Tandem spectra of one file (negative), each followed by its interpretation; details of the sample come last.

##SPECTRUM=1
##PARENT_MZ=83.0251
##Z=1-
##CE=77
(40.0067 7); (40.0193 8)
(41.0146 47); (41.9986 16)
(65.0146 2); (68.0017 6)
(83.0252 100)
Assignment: Likely formula C3H4N2O ([M-H]-, ion C3H3N2O-). Estimated probability 0.98. RT = 20 s.
Chance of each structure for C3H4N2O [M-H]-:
N-cyanoacetamide, CC(=O)NC#N (25%)
something else (75%)
Peak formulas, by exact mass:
83.0252 = C3H3N2O- precursor
68.0017 = C2N2O-•
65.0146 = C3HN2- loss of H2O
41.9986 = CNO- loss of C2H3N
40.0193 = C2H2N- loss of HNCO

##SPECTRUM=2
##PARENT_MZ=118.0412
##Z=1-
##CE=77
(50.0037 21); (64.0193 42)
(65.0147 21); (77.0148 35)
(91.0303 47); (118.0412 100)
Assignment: Composition C6H4N3-; not identified further. Estimated probability 1.00. RT = 16 s.
Peak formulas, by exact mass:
118.0412 = C6H4N3- precursor
91.0303 = C5H3N2- loss of HCN
77.0148 = C4HN2- loss of C2H3N
65.0147 = C3HN2- loss of C3H3N
64.0193 = C4H2N- loss of C2H2N2
50.0037 = C3N- loss of C3H4N2

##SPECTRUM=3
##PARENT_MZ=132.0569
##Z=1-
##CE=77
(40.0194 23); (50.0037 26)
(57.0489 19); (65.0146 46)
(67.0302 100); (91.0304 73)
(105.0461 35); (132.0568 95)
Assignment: Composition C7H6N3-; not identified further. Estimated probability 1.00. RT = 20 s.
Peak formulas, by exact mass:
132.0568 = C7H6N3- precursor
105.0461 = C6H5N2- loss of HCN
91.0304 = C5H3N2- loss of C2H3N
67.0302 = C3H3N2- loss of C4H3N
65.0146 = C3HN2- loss of C4H5N
50.0037 = C3N- loss of C4H6N2
40.0194 = C2H2N- loss of C5H4N2

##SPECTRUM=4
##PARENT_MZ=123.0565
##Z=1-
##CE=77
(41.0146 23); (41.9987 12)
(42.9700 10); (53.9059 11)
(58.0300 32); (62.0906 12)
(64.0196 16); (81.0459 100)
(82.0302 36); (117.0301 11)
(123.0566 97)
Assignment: Likely formula C6H8N2O ([M-H]-, ion C6H7N2O-). Estimated probability 0.97. RT = 16 s.
Chance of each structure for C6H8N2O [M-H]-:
2-methyl-4-methylidene-1H-pyrimidin-6-one, C=C1CC(=O)NC(C)=N1 (16%)
N-[(E)-1-cyanoprop-1-en-2-yl]acetamide, CC(=O)NC(C)=CC#N (16%)
N-(2H-pyrrol-5-yl)acetamide, CC(=O)NC1=NCC=C1 (16%)
something else (52%)
Peak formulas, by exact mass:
123.0566 = C6H7N2O- precursor
82.0302 = C4H4NO- loss of C2H3N
81.0459 = C4H5N2- loss of C2H2O
64.0196 = C4H2N- loss of C2H5NO
58.0300 = C2H4NO- loss of C4H3N
41.9987 = CNO- loss of C5H7N

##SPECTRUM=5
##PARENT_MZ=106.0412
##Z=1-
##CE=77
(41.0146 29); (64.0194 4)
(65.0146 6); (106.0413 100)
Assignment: Likely formula C5H5N3 ([M-H]-, ion C5H4N3-). Estimated probability 0.90. RT = 17 s.
Chance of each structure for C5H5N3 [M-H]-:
5-ethynyl-1H-imidazol-2-amine, C#Cc1cnc(N)[nH]1 (6%)
CC(CC#N)=NC#N (in silico) (4%)
something else (90%)
Peak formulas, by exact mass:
106.0413 = C5H4N3- precursor
65.0146 = C3HN2- loss of C2H3N
64.0194 = C4H2N- loss of CH2N2

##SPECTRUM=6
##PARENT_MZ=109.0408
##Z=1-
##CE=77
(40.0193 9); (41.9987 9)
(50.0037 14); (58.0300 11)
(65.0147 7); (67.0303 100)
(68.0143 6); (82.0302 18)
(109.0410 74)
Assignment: Likely formula C5H6N2O ([M-H]-, ion C5H5N2O-). Estimated probability 0.99. RT = 17 s.
Chance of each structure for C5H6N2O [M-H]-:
N-[(Z)-2-cyanoethenyl]acetamide, CC(=O)NC=CC#N (31%)
N-(1-cyanoethenyl)acetamide, C=C(C#N)NC(C)=O (8%)
something else (61%)
Peak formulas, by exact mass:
109.0410 = C5H5N2O- precursor
82.0302 = C4H4NO- loss of HCN
68.0143 = C3H2NO- loss of C2H3N
67.0303 = C3H3N2- loss of C2H2O
65.0147 = C3HN2- loss of C2H4O
50.0037 = C3N- loss of C2H5NO
41.9987 = CNO- loss of C4H5N
40.0193 = C2H2N- loss of C3H3NO

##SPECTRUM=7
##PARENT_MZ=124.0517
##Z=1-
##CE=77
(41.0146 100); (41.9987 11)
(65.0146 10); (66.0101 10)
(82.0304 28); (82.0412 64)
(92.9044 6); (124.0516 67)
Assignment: Composition C5H6N3O-; not identified further. Estimated probability 1.00. RT = 18 s.
Peak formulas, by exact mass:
124.0516 = C5H6N3O- precursor
82.0412 = C3H4N3- loss of C2H2O
82.0304 = C4H4NO- loss of CH2N2
65.0146 = C3HN2- loss of C2H5NO
41.9987 = CNO- loss of C4H6N2

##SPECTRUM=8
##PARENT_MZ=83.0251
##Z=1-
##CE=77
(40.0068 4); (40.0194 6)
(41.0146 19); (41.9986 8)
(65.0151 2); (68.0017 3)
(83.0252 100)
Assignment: Composition C3H3N2O-; not identified further. Estimated probability 1.00. RT = 17 s.
Peak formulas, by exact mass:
83.0252 = C3H3N2O- precursor
68.0017 = C2N2O-•
65.0151 = C3HN2- loss of H2O
41.9986 = CNO- loss of C2H3N
40.0194 = C2H2N- loss of HNCO

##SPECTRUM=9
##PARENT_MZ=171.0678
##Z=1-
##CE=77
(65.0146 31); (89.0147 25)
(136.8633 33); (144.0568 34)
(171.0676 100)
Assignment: Composition C9H7N4-; not identified further. Estimated probability 0.98. RT = 18 s.
Chance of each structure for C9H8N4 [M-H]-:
2-ethylpropane-1,1,3,3-tetracarbonitrile, CCC(C(C#N)C#N)C(C#N)C#N (8%)
2,2-dimethylpropane-1,1,3,3-tetracarbonitrile, CC(C)(C(C#N)C#N)C(C#N)C#N (8%)
2-amino-4,6-dimethylpyridine-3,5-dicarbonitrile, Cc1nc(N)c(C#N)c(C)c1C#N (5%)
CCCC(C#N)(C#N)C(C#N)C#N (in silico) (4%)
pentane-1,3,3,5-tetracarbonitrile, N#CCCC(C#N)(C#N)CCC#N (3%)
something else (72%)
Peak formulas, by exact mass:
171.0676 = C9H7N4- precursor
144.0568 = C8H6N3- loss of HCN
65.0146 = C3HN2-

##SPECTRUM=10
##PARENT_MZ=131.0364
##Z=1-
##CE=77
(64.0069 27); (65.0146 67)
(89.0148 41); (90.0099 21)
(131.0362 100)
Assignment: Composition C6H3N4-; not identified further. Likely class: Organonitrogen compounds. Estimated probability 1.00. RT = 18 s.
Peak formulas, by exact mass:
131.0362 = C6H3N4- precursor
90.0099 = C4N3- loss of C2H3N
65.0146 = C3HN2- loss of C3H2N2
64.0069 = C3N2-•

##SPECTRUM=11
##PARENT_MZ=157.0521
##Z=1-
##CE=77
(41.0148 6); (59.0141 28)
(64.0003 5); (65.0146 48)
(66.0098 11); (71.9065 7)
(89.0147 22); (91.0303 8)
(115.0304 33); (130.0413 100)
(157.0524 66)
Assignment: Likely formula C8H6N4 ([M-H]-, ion C8H5N4-). Estimated probability 0.90. RT = 19 s.
Chance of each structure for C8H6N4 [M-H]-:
[3-(cyanoamino)phenyl]cyanamide, N#CNc1cccc(NC#N)c1 (5%)
[2-(cyanoamino)phenyl]cyanamide, N#CNc1ccccc1NC#N (5%)
quinoxaline-2,3-diimine, N=C1N=c2ccccc2=NC1=N (5%)
[4-(cyanoamino)phenyl]cyanamide, N#CNc1ccc(NC#N)cc1 (4%)
something else (81%)
Peak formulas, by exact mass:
157.0524 = C8H5N4- precursor
130.0413 = C7H4N3- loss of HCN
91.0303 = C5H3N2- loss of C3H2N2
65.0146 = C3HN2- loss of C5H4N2

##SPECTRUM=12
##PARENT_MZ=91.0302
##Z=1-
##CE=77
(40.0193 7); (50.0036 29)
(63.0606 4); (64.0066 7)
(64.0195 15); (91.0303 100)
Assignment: Composition C5H3N2-; not identified further. Estimated probability 1.00. RT = 18 s.
Peak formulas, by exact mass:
91.0303 = C5H3N2- precursor
64.0195 = C4H2N- loss of HCN
64.0066 = C3N2-•
50.0036 = C3N- loss of C2H3N

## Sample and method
Sample origin: Escherichia coli
Instrument: Thermo Orbitrap Exploris 240
Sample metadata: treatment: untreated growth control; time: 4 h; strain: clinical isolate; material: bacterial cell pellet
Dataset: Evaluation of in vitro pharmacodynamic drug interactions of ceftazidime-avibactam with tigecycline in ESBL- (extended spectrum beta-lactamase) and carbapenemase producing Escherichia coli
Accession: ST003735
